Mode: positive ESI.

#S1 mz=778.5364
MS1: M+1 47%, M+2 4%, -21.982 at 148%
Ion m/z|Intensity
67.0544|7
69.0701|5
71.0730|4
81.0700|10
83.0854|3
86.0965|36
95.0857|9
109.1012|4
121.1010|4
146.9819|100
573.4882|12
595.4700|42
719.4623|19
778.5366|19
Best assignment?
C42H78NNaO8P+; most likely C42H78NO8P as [M+Na]+. No structure assigned. Estimated probability 0.93. Retention time: 17.8 min. CE 32.
Fragment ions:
- 67.0544 C5H7+
- 69.0701 C5H9+
- 81.0700 C6H9+
- 86.0965 C5H12N+
- 95.0857 C7H11+
- 146.9819 C2H5NaO4P+
- 573.4882 C37H65O4+
- 719.4623 C39H69NaO8P+ loss of C3H9N
- 778.5366 C42H78NNaO8P+ (precursor)

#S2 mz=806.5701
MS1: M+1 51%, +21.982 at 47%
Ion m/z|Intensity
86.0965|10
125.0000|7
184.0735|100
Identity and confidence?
Level 3: PC 38:6 | C46H80NO8P | [M+H]+. Only the total of carbons and double bonds is known. Retention time: 18.1 min. CE 32.
Fragment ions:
- 86.0965 C5H12N+
- 125.0000 C2H6O4P+
- 184.0735 C5H15NO4P+

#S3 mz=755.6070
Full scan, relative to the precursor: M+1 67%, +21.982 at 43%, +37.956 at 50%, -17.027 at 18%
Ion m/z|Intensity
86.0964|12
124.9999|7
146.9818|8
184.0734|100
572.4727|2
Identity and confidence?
[M+H]+ of SM 38:3;O2, C43H83N2O6P. Estimated probability 0.97. Retention time: 18.1 min. CE 32.
Fragment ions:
- 86.0964 C5H12N+
- 124.9999 C2H6O4P+
- 184.0734 C5H15NO4P+

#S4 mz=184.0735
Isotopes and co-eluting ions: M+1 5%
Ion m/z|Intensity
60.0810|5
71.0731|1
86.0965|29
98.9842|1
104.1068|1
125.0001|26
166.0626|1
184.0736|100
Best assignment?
Composition C5H15NO4P+; not identified further. Possibly formed in the source. Estimated probability 1.00. Retention time: 17.9 min. CE 32.
Fragment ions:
- 60.0810 C3H10N+ loss of C2H5O4P
- 86.0965 C5H12N+ loss of H3PO4
- 98.9842 H4O4P+ loss of C5H11N
- 125.0001 C2H6O4P+ loss of C3H9N
- 184.0736 C5H15NO4P+ (precursor)

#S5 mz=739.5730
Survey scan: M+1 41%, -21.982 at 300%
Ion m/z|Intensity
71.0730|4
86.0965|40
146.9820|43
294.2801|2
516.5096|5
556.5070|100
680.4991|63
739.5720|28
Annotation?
C40H81N2NaO6P+; most likely C40H81N2O6P as [M+Na]+. No structure assigned. Class: Sphingolipids. Estimated probability 0.98. Retention time: 18.1 min. CE 32.
Fragment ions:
- 86.0965 C5H12N+
- 146.9820 C2H5NaO4P+
- 556.5070 C35H67NNaO2+ loss of C5H14NO4P
- 680.4991 C37H72NNaO6P+ loss of C3H9N
- 739.5720 C40H81N2NaO6P+ (precursor)

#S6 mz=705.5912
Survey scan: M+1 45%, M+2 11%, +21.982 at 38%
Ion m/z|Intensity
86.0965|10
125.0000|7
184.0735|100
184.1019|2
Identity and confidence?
sphingomyelin; SM 34:0;O2; C39H81N2O6P; [M+H]+. Sum composition; the individual chains are not resolved. Retention time: 18.1 min. CE 32.
Fragment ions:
- 86.0965 C5H12N+
- 125.0000 C2H6O4P+
- 184.0735 C5H15NO4P+

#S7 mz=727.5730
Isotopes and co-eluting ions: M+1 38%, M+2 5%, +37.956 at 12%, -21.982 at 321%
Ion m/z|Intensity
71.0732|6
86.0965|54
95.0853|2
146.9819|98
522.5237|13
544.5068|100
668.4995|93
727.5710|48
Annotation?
C39H81N2NaO6P+; most likely C39H81N2O6P as [M+Na]+. No structure assigned. Estimated probability 0.91. Retention time: 18.1 min. CE 32.
Fragment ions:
- 86.0965 C5H12N+
- 146.9819 C2H5NaO4P+
- 522.5237 C34H68NO2+
- 544.5068 C34H67NNaO2+ loss of C5H14NO4P
- 668.4995 C36H72NNaO6P+ loss of C3H9N
- 727.5710 C39H81N2NaO6P+ (precursor)

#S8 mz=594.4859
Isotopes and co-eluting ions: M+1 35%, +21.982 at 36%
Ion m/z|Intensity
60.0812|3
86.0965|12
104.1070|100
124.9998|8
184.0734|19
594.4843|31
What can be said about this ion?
Composition C32H69NO6P+; not identified further. Class: Glycerophospholipids. Estimated probability 1.00. Retention time: 17.8 min. CE 32.
Fragment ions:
- 86.0965 C5H12N+
- 104.1070 C5H14NO+
- 124.9998 C2H6O4P+
- 184.0734 C5H15NO4P+
- 594.4843 C32H69NO6P+ (precursor)

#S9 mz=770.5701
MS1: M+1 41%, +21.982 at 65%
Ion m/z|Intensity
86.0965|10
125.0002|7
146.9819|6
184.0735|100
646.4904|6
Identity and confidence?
C43H81NO8P+; most likely C43H80NO8P as [M+H]+. No structure assigned. Class: Glycerophospholipids. Estimated probability 0.98. Retention time: 18.1 min. CE 32.
Fragment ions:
- 86.0965 C5H12N+
- 125.0002 C2H6O4P+
- 184.0735 C5H15NO4P+

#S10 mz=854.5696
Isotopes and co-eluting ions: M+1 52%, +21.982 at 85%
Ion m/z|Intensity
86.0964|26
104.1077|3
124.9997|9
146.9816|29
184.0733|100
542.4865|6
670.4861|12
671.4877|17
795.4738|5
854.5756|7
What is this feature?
[M+H]+ of PC 42:10, C50H80NO8P. Estimated probability 0.94. Retention time: 17.8 min. CE 32.
Fragment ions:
- 86.0964 C5H12N+
- 124.9997 C2H6O4P+
- 184.0733 C5H15NO4P+
- 670.4861 C44H64NO4+ loss of C6H17O4P
- 854.5756 C50H81NO8P+ (precursor)

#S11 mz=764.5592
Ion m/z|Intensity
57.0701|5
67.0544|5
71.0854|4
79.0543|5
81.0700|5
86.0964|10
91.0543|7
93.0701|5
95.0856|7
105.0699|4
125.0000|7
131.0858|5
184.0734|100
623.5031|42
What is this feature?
C44H79NO7P+; most likely C44H78NO7P as [M+H]+. No structure assigned. Class: Glycerophospholipids. Estimated probability 0.93. Retention time: 18.1 min. CE 32.
Fragment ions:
- 57.0701 C4H9+
- 67.0544 C5H7+
- 71.0854 C5H11+
- 79.0543 C6H7+
- 81.0700 C6H9+
- 86.0964 C5H12N+
- 91.0543 C7H7+
- 93.0701 C7H9+
- 95.0856 C7H11+
- 105.0699 C8H9+
- 125.0000 C2H6O4P+
- 131.0858 C10H11+
- 184.0734 C5H15NO4P+

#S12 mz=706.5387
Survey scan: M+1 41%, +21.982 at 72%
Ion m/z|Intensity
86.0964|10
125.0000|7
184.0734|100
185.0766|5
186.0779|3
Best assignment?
phosphatidylcholine; PC 30:0; C38H76NO8P; [M+H]+. Sum composition; the individual chains are not resolved. Retention time: 17.9 min. CE 32.
Fragment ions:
- 86.0964 C5H12N+
- 125.0000 C2H6O4P+
- 184.0734 C5H15NO4P+

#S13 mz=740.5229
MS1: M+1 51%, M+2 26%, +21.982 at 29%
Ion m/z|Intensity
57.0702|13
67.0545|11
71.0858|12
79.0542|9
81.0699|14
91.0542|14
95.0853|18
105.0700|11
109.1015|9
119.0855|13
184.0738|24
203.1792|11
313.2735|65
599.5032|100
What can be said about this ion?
Composition C41H75NO8P+; not identified further. Class: Glycerophospholipids. Estimated probability 1.00. Retention time: 18.2 min. CE 32.
Fragment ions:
- 57.0702 C4H9+
- 67.0545 C5H7+
- 71.0858 C5H11+
- 79.0542 C6H7+
- 81.0699 C6H9+
- 91.0542 C7H7+
- 95.0853 C7H11+
- 105.0700 C8H9+
- 109.1015 C8H13+
- 119.0855 C9H11+
- 184.0738 C5H15NO4P+
- 203.1792 C15H23+
- 313.2735 C19H37O3+
- 599.5032 C39H67O4+ loss of C2H8NO4P

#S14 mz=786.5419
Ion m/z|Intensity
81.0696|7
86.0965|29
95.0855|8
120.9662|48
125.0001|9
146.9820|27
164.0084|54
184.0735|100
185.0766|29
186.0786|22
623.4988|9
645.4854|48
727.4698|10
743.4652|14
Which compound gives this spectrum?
Composition C44H78NNaO7P+; not identified further. Class: Glycerophospholipids. Another ion of the same compound would help confirm this. Estimated probability 0.94. Retention time: 18.1 min. CE 32.
Fragment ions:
- 81.0696 C6H9+
- 86.0965 C5H12N+
- 95.0855 C7H11+
- 146.9820 C2H5NaO4P+
- 164.0084 C2H8NNaO4P+
- 727.4698 C41H69NaO7P+ loss of C3H9N

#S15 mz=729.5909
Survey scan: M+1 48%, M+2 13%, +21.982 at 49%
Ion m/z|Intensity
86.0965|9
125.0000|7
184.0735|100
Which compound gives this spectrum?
[M+H]+ of SM 36:2;O2, C41H81N2O6P (rule-based lipid annotation). Sum composition; the individual chains are not resolved. Retention time: 18.0 min. CE 32.
Fragment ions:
- 86.0965 C5H12N+
- 125.0000 C2H6O4P+
- 184.0735 C5H15NO4P+

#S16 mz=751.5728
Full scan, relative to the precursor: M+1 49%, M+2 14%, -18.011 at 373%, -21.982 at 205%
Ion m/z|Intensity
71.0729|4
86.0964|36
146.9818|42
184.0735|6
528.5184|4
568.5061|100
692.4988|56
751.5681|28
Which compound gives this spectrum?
C41H81N2NaO6P+; most likely C41H81N2O6P as [M+Na]+. No structure assigned. Class: Sphingolipids. Estimated probability 0.98. Retention time: 18.0 min. CE 32.
Fragment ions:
- 86.0964 C5H12N+
- 146.9818 C2H5NaO4P+
- 568.5061 C36H67NNaO2+ loss of C5H14NO4P
- 692.4988 C38H72NNaO6P+ loss of C3H9N
- 751.5681 C41H81N2NaO6P+ (precursor)

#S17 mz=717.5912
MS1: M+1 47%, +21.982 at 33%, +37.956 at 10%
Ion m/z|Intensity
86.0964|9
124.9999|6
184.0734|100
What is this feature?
Fragments are those of a sphingomyelin. Mass fits SM 35:1;O2, C40H81N2O6P, as [M+H]+. Sum composition; the individual chains are not resolved. Retention time: 18.1 min. CE 32.
Fragment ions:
- 86.0964 C5H12N+
- 124.9999 C2H6O4P+
- 184.0734 C5H15NO4P+

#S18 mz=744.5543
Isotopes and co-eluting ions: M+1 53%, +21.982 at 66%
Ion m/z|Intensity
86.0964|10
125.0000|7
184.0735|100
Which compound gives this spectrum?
C41H79NO8P+; most likely C41H78NO8P as [M+H]+. No structure assigned. Class: Glycerophospholipids. Estimated probability 0.97. Retention time: 17.9 min. CE 32.
Fragment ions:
- 86.0964 C5H12N+
- 125.0000 C2H6O4P+
- 184.0735 C5H15NO4P+

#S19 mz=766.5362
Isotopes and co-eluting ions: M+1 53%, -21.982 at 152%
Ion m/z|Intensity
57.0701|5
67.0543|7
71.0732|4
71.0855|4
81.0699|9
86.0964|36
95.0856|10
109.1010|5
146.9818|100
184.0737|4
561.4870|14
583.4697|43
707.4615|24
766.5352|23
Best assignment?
C41H78NNaO8P+; most likely C41H78NO8P as [M+Na]+. No structure assigned. Class: Glycerophospholipids. Estimated probability 0.98. Retention time: 17.9 min. CE 32.
Fragment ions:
- 57.0701 C4H9+
- 67.0543 C5H7+
- 81.0699 C6H9+
- 86.0964 C5H12N+
- 95.0856 C7H11+
- 109.1010 C8H13+
- 146.9818 C2H5NaO4P+
- 707.4615 C38H69NaO8P+ loss of C3H9N
- 766.5352 C41H78NNaO8P+ (precursor)

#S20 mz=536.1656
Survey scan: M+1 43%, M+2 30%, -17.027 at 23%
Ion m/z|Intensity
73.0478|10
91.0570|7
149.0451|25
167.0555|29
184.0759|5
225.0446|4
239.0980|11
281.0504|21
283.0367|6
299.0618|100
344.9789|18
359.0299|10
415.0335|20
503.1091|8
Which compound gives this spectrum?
No confident match or formula. Retention time: 17.8 min. CE 32.

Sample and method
Organism or sample type: Homo sapiens
MS platform: Thermo Q Exactive HF-X Orbitrap
Study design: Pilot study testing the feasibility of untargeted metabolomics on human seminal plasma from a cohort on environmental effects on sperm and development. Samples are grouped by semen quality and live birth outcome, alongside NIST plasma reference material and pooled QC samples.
This injection: material: NIST SRM 1950 blood plasma; run type: standard; chromatography: Reversed phase; Acquity UPLC HSS T3 C18 (100 x 2.1mm, 1.8um)
Project: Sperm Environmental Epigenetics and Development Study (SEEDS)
